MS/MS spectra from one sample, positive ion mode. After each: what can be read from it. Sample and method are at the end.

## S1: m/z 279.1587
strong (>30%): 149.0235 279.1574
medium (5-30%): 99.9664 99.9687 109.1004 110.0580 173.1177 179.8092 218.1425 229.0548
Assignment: C16H23O4+; most likely C16H22O4 as [M+H]+. No structure assigned. (p = 0.97). It comes off at 140 s.
Assigned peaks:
  109.1004: C8H13+
  149.0235: C8H5O3+
  173.1177: C9H17O3+
  279.1574: C16H23O4+ (precursor)
Chance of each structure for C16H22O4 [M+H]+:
  0.30 Dibutyl phthalate, CCCCOC(=O)c1ccccc1C(=O)OCCCC
  0.06 Diisobutyl phthalate, CC(C)COC(=O)c1ccccc1C(=O)OCC(C)C
  0.05 Octyl hydrogen phthalate, CCCCCCCCOC(=O)c1ccccc1C(=O)O
  0.59 other

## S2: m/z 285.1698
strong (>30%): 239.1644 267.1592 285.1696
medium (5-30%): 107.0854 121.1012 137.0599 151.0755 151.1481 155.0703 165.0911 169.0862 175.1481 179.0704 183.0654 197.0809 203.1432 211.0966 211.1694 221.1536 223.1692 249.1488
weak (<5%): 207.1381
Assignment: Composition C15H25O5+; not identified further. (p = 1.00). It comes off at 168 s.
Assigned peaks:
  107.0854: C8H11+
  121.1012: C9H13+
  137.0599: C8H9O2+
  151.0755: C9H11O2+
  151.1481: C11H19+
  155.0703: C8H11O3+
  165.0911: C10H13O2+
  169.0862: C9H13O3+
  175.1481: C13H19+
  183.0654: C9H11O4+
  197.0809: C10H13O4+
  203.1432: C14H19O+
  207.1381: C13H19O2+
  211.0966: C11H15O4+
  211.1694: C13H23O2+
  221.1536: C14H21O2+
  223.1692: C14H23O2+
  239.1644: C14H23O3+
  249.1488: C15H21O3+
  267.1592: C15H23O4+
  285.1696: C15H25O5+ (precursor)

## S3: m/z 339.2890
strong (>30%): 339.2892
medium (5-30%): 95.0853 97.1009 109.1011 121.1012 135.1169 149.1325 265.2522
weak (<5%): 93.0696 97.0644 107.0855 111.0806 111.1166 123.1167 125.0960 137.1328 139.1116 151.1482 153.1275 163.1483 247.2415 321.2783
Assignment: Composition C21H39O3+; not identified further. (p = 1.00). It comes off at 199 s.
Assigned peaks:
  93.0696: C7H9+
  95.0853: C7H11+
  97.0644: C6H9O+
  97.1009: C7H13+
  107.0855: C8H11+
  109.1011: C8H13+
  111.0806: C7H11O+
  111.1166: C8H15+
  121.1012: C9H13+
  123.1167: C9H15+
  125.0960: C8H13O+
  135.1169: C10H15+
  137.1328: C10H17+
  139.1116: C9H15O+
  149.1325: C11H17+
  151.1482: C11H19+
  153.1275: C10H17O+
  163.1483: C12H19+
  247.2415: C18H31+
  265.2522: C18H33O+
  321.2783: C21H37O2+
  339.2892: C21H39O3+ (precursor)

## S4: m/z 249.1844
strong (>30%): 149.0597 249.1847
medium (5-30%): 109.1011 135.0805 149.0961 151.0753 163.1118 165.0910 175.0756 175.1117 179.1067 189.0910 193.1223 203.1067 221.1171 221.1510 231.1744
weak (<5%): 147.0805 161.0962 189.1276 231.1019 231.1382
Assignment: Composition C16H25O2+; not identified further. (p = 1.00). It comes off at 217 s.
Assigned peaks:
  109.1011: C8H13+
  135.0805: C9H11O+
  147.0805: C10H11O+
  149.0597: C9H9O2+
  149.0961: C10H13O+
  151.0753: C9H11O2+
  161.0962: C11H13O+
  163.1118: C11H15O+
  165.0910: C10H13O2+
  175.1117: C12H15O+
  179.1067: C11H15O2+
  189.1276: C13H17O+
  193.1223: C12H17O2+
  231.1744: C16H23O+
  249.1847: C16H25O2+ (precursor)

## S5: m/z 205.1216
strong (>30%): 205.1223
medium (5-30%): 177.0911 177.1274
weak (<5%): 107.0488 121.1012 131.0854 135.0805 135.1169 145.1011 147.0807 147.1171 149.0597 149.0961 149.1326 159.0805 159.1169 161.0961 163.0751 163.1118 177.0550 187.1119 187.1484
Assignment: Composition C13H17O2+; not identified further. (p = 0.99). It comes off at 220 s.
Assigned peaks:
  107.0488: C7H7O+
  121.1012: C9H13+
  131.0854: C10H11+
  135.0805: C9H11O+
  135.1169: C10H15+
  145.1011: C11H13+
  147.0807: C10H11O+
  147.1171: C11H15+
  149.0597: C9H9O2+
  149.0961: C10H13O+
  149.1326: C11H17+
  159.0805: C11H11O+
  159.1169: C12H15+
  161.0961: C11H13O+
  163.0751: C10H11O2+
  163.1118: C11H15O+
  177.0911: C11H13O2+
  177.1274: C12H17O+
  187.1119: C13H15O+
  205.1223: C13H17O2+ (precursor)

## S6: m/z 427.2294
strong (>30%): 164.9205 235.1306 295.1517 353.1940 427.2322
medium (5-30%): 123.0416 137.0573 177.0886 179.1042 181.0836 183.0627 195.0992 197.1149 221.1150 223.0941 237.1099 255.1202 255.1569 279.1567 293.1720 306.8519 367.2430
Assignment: C20H36NaO8+; most likely C20H36O8 as [M+Na]+. No structure assigned. (p = 0.93). It comes off at 231 s.
Assigned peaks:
  123.0416: C5H8NaO2+
  137.0573: C6H10NaO2+
  177.0886: C9H14NaO2+
  179.1042: C9H16NaO2+
  181.0836: C8H14NaO3+
  183.0627: C7H12NaO4+
  195.0992: C9H16NaO3+
  197.1149: C9H18NaO3+
  221.1150: C11H18NaO3+
  223.0941: C10H16NaO4+
  235.1306: C12H20NaO3+
  237.1099: C11H18NaO4+
  255.1202: C11H20NaO5+
  255.1569: C12H24NaO4+
  279.1567: C14H24NaO4+
  293.1720: C15H26NaO4+
  295.1517: C14H24NaO5+
  427.2322: C20H36NaO8+ (precursor)

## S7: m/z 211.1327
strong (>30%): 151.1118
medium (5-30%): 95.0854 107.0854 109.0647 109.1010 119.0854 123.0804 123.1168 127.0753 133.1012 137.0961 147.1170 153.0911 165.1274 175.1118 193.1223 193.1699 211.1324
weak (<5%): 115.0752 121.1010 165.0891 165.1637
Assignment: C12H19O3+; most likely C12H18O3 as [M+H]+. No structure assigned. (p = 0.85). It comes off at 283 s.
Assigned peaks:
  95.0854: C7H11+
  107.0854: C8H11+
  109.0647: C7H9O+
  109.1010: C8H13+
  115.0752: C6H11O2+
  119.0854: C9H11+
  121.1010: C9H13+
  123.0804: C8H11O+
  123.1168: C9H15+
  127.0753: C7H11O2+
  133.1012: C10H13+
  137.0961: C9H13O+
  147.1170: C11H15+
  151.1118: C10H15O+
  153.0911: C9H13O2+
  165.1274: C11H17O+
  175.1118: C12H15O+
  193.1223: C12H17O2+
  211.1324: C12H19O3+ (precursor)

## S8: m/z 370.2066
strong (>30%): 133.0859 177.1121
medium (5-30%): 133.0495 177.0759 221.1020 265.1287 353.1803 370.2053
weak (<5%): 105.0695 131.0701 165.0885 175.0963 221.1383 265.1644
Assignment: Formula C15H28O9 ([M+NH4]+), rings plus double bonds: 2. No structure assigned. It comes off at 291 s.
Assigned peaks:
  133.0495: C5H9O4+
  133.0859: C6H13O3+
  177.0759: C7H13O5+
  177.1121: C8H17O4+
  221.1020: C9H17O6+
  265.1287: C11H21O7+
  353.1803: C15H29O9+
  370.2053: C15H32NO9+ (precursor)

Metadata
Sample origin: Homo sapiens
Mass spectrometer: LTQ Orbitrap Velos
Preparation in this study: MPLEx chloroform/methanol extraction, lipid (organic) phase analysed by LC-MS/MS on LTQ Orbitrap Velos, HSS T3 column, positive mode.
This injection: material: primary human microvascular endothelial cells; time: 24 h; method: lipidomics, positive mode, HSS T3 column, LTQ Orbitrap Velos; extract: MPLEx chloroform phase (lipids); treatment: icMERS-CoV infection
Data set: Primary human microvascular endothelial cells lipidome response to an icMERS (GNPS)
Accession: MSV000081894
